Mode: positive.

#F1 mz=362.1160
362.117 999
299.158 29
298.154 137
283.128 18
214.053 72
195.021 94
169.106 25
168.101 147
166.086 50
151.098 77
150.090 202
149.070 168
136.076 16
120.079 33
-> C17H19N3O4S, [M+H]+: Omeprazole sulfone or an isomer (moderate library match). COc1ccc2[nH]c(S(=O)(=O)Cc3ncc(C)c(OC)c3C)nc2c1. Eluted at 3.0 min.
Peak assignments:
- m/z 136.076 C8H10NO+
- m/z 149.070 C8H9N2O+
- m/z 150.090 C9H12NO+
- m/z 166.086 C9H12NO2+
- m/z 168.101 C9H14NO2+
- m/z 214.053 C9H12NO3S+
- m/z 298.154 C17H20N3O2+ loss of O2S
- m/z 362.117 C17H20N3O4S+ (precursor)

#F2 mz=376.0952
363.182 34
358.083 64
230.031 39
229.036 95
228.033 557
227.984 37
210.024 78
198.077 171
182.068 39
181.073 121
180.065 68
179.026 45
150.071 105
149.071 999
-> Level 2: C17H17N3O5S | [M+H]+ | COc1ccc2[nH]c(S(=O)Cc3ncc(C(=O)O)c(OC)c3C)nc2c1. Eluted at 2.6 min.
Peak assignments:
- m/z 149.071 C8H9N2O+
- m/z 179.026 C8H7N2OS+
- m/z 180.065 C9H10NO3+
- m/z 198.077 C9H12NO4+
- m/z 228.033 C9H10NO4S+
- m/z 358.083 C17H16N3O4S+ loss of H2O

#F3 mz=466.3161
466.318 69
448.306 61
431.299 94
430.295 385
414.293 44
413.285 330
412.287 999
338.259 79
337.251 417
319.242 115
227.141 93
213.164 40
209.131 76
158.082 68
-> Level 2: glycocholic acid | C26H43NO6 | [M+H]+ | OC1CC2CC(O)CCC2(C)C2CC(O)C3(C)C(C(C)CCC(=O)NCC(=O)O)CCC3C12. Eluted at 3.4 min.
Peak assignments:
- m/z 158.082 C7H12NO3+
- m/z 209.131 C16H17+
- m/z 213.164 C16H21+
- m/z 227.141 C16H19O+
- m/z 319.242 C24H31+
- m/z 337.251 C24H33O+
- m/z 412.287 C26H38NO3+ loss of 3 H2O
- m/z 430.295 C26H40NO4+ loss of 2 H2O
- m/z 448.306 C26H42NO5+ loss of H2O
- m/z 466.318 C26H44NO6+ (precursor)

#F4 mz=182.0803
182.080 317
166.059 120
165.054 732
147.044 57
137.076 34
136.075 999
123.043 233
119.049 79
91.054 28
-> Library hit: Tyrosine; C9H11NO3; [M+H]+; c1(CC(N)C(=O)O)ccc(O)cc1. Eluted at 0.4 min.
Peak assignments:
- m/z 119.049 C8H7O+ loss of CH5NO2
- m/z 123.043 C7H7O2+ loss of C2H5NO
- m/z 136.075 C8H10NO+ loss of CH2O2
- m/z 147.044 C9H7O2+ loss of H2O + NH3
- m/z 165.054 C9H9O3+ loss of NH3
- m/z 182.080 C9H12NO3+ (precursor)

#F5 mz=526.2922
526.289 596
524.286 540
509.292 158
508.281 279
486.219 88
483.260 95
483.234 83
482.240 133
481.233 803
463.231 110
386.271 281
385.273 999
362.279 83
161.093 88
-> [M+H]+ of LPE 22:6, C27H44NO7P (rule-based lipid annotation). Eluted at 4.2 min.
Peak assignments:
- m/z 362.279 C19H41NO3P+
- m/z 385.273 C25H37O3+
- m/z 386.271 C24H36NO3+
- m/z 481.233 C25H38O7P+ loss of C2H7N
- m/z 508.281 C27H43NO6P+ loss of H2O

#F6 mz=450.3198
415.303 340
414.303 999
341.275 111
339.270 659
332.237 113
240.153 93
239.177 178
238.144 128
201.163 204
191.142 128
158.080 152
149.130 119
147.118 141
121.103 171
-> Glycoursodeoxycholic acid, CC(CCC(=O)NCC(=O)O)C1CCC2C3C(O)CC4CC(O)CCC4(C)C3CCC12C or a close isomer (C26H43NO5, [M+H]+). Class: Steroids and steroid derivatives. Eluted at 3.5 min.
Candidates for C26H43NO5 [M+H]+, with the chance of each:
- Glycoursodeoxycholic acid, CC(CCC(=O)NCC(=O)O)C1CCC2C3C(O)CC4CC(O)CCC4(C)C3CCC12C, p=48%
- glycodeoxycholic acid, CC(CCC(=O)NCC(=O)O)C1CCC2C3CCC4CC(O)CCC4(C)C3CC(O)C12C, p=17%
- Glycohyodeoxycholic acid, CC(CCC(=O)NCC(=O)O)C1CCC2C3CC(O)C4CC(O)CCC4(C)C3CCC12C, p=4%
- none of these, p=31%
Peak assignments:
- m/z 147.118 C11H15+
- m/z 158.080 C7H12NO3+
- m/z 191.142 C13H19O+
- m/z 201.163 C15H21+
- m/z 238.144 C13H20NO3+
- m/z 239.177 C18H23+
- m/z 332.237 C24H30N+
- m/z 339.270 C24H35O+
- m/z 414.303 C26H40NO3+ loss of 2 H2O

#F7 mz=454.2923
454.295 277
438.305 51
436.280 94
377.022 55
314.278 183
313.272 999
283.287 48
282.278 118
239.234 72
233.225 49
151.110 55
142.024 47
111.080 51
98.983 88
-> LPE 16:0, C21H44NO7P, [M+H]+; lysophosphatidylethanolamine by its class-specific fragments. Eluted at 4.3 min.
Peak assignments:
- m/z 98.983 H4O4P+
- m/z 111.080 C7H11O+
- m/z 151.110 C10H15O+
- m/z 233.225 C17H29+
- m/z 239.234 C16H31O+
- m/z 282.278 C18H36NO+
- m/z 313.272 C19H37O3+
- m/z 436.280 C21H43NO6P+ loss of H2O
- m/z 454.295 C21H45NO7P+ (precursor)

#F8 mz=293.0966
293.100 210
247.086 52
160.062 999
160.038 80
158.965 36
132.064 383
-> EDTA, O=C(O)CN(CCN(CC(=O)O)CC(=O)O)CC(=O)O or a close isomer (C10H16N2O8, [M+H]+). Class: Carboxylic acids and derivatives. Eluted at 1.0 min.
Candidates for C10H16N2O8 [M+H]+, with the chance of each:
- EDTA, O=C(O)CN(CCN(CC(=O)O)CC(=O)O)CC(=O)O, p=46%
- none of these, p=54%
Peak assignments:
- m/z 160.038 C9H6NO2+
- m/z 160.062 C6H10NO4+
- m/z 293.100 C10H17N2O8+ (precursor)

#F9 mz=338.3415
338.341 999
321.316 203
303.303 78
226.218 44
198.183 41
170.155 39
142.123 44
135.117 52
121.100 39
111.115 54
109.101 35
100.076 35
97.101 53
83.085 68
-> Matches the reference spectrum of FA 22:1 amide: C22H43NO, ion [M+H]+. Compound class: fatty acid amide. Eluted at 5.9 min.
Peak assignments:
- m/z 83.085 C6H11+
- m/z 97.101 C7H13+
- m/z 100.076 C5H10NO+
- m/z 109.101 C8H13+
- m/z 111.115 C8H15+
- m/z 121.100 C9H13+
- m/z 135.117 C10H15+
- m/z 142.123 C8H16NO+
- m/z 170.155 C10H20NO+
- m/z 226.218 C14H28NO+
- m/z 303.303 C22H39+ loss of H2O + NH3
- m/z 321.316 C22H41O+ loss of NH3
- m/z 338.341 C22H44NO+ (precursor)

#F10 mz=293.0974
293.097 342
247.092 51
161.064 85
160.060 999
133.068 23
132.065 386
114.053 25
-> EDTA, O=C(O)CN(CCN(CC(=O)O)CC(=O)O)CC(=O)O; C10H16N2O8, [M+H]+. No standard was run. Class: Carboxylic acids and derivatives. Eluted at 0.3 min.
Candidates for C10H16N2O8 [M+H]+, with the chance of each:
- EDTA, O=C(O)CN(CCN(CC(=O)O)CC(=O)O)CC(=O)O, p=94%
- none of these, p=6%
Peak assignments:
- m/z 132.065 C5H10NO3+
- m/z 160.060 C6H10NO4+
- m/z 247.092 C9H15N2O6+ loss of CH2O2
- m/z 293.097 C10H17N2O8+ (precursor)

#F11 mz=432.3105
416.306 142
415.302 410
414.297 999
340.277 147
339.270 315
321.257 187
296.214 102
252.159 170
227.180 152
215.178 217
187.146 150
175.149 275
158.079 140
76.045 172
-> Composition C26H42NO4+; not identified further. Eluted at 3.7 min.
Peak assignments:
- m/z 175.149 C13H19+
- m/z 187.146 C14H19+
- m/z 215.178 C16H23+
- m/z 227.180 C17H23+
- m/z 252.159 C14H22NO3+
- m/z 321.257 C24H33+
- m/z 339.270 C24H35O+ loss of C2H7NO3
- m/z 414.297 C26H40NO3+ loss of H2O

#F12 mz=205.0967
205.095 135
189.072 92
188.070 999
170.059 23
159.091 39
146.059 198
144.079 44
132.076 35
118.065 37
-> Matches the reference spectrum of Tryptophan. Formula C11H12N2O2, ion [M+H]+, structure NC(Cc1c[nH]c2ccccc12)C(=O)O. Alternative with the same formula: O=C(O)CNCc1c[nH]c2ccccc12. Belongs to Organoheterocyclic compounds > Indoles and derivatives. Eluted at 1.3 min.
Peak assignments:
- m/z 118.065 C8H8N+ loss of C3H5NO2
- m/z 144.079 C10H10N+ loss of CH3NO2
- m/z 146.059 C9H8NO+ loss of C2H5NO
- m/z 159.091 C10H11N2+ loss of CH2O2
- m/z 170.059 C11H8NO+ loss of H2O + NH3
- m/z 188.070 C11H10NO2+ loss of NH3
- m/z 205.095 C11H13N2O2+ (precursor)

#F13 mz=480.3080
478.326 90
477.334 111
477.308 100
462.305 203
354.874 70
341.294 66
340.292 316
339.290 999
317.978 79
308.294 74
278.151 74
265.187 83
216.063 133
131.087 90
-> Level 3: LPE 18:1 | C23H46NO7P | [M+H]+. Eluted at 4.4 min.
Peak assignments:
- m/z 131.087 C10H11+
- m/z 216.063 C5H15NO6P+
- m/z 278.151 C12H25NO4P+
- m/z 308.294 C20H38NO+
- m/z 339.290 C21H39O3+

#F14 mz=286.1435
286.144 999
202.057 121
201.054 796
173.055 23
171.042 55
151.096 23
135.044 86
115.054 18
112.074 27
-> [M+H]+, C17H19NO3, O=C(C=CC=Cc1ccc2c(c1)OCO2)N1CCCCC1, Piperine [level 2]. Belongs to Alkaloids and derivatives. Eluted at 3.9 min.
Peak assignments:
- m/z 115.054 C9H7+
- m/z 135.044 C8H7O2+
- m/z 171.042 C11H7O2+
- m/z 201.054 C12H9O3+ loss of C5H11N
- m/z 286.144 C17H20NO3+ (precursor)

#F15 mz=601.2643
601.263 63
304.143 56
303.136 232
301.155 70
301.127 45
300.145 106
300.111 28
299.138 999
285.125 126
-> Composition C33H37N4O7+; not identified further. Class: Tetrapyrroles and derivatives. Eluted at 3.6 min.
Peak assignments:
- m/z 299.138 C17H19N2O3+
- m/z 301.155 C17H21N2O3+
- m/z 304.143 C19H18N3O+
- m/z 601.263 C33H37N4O7+ (precursor)

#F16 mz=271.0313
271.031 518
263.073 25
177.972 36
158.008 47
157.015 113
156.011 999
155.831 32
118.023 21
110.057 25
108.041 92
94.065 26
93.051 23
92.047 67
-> [M+H]+, C9H10N4O2S2, Cc1nnc(NS(=O)(=O)c2ccc(N)cc2)s1, sulfamethizole [level 2]. Class: Benzenoids > Benzene and substituted derivatives. Eluted at 2.4 min.
Peak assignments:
- m/z 156.011 C6H6NO2S+
- m/z 158.008 C6H8NS2+
- m/z 271.031 C9H11N4O2S2+ (precursor)

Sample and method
Organism or sample type: Homo sapiens
Mass spectrometer: maXis
Data set: DrugMetabolism
Tags: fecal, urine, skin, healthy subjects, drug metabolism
